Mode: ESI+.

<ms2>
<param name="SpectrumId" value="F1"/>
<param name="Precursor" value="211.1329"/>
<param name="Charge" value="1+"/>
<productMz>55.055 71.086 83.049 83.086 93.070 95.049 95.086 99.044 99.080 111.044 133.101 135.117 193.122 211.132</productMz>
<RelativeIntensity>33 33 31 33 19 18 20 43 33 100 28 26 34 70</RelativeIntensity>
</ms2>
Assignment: Ion formula C12H19O3+; adduct and structure open. It comes off at 252 s.
Peaks: 55.055 = C4H7+ loss of C8H12O3 | 71.086 = C5H11+ loss of C7H8O3 | 83.049 = C5H7O+ loss of C7H12O2 | 83.086 = C6H11+ loss of C6H8O3 | 93.070 = C7H9+ loss of C5H10O3 | 95.049 = C6H7O+ loss of C6H12O2 | 95.086 = C7H11+ loss of C5H8O3 | 99.044 = C5H7O2+ loss of C7H12O | 99.080 = C6H11O+ loss of C6H8O2 | 111.044 = C6H7O2+ loss of C6H12O | 193.122 = C12H17O2+ loss of H2O | 211.132 = C12H19O3+ precursor

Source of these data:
Sample origin: Homo sapiens
MS platform: Q Exactive
Sample: material: feces; extract: ethanol-water (9:1); method: C18 positive ESI, Q Exactive; clinical group: healthy
Title: Amerindians UrbanizationGradient
Tags: feces, urine, skin, urban
Accession: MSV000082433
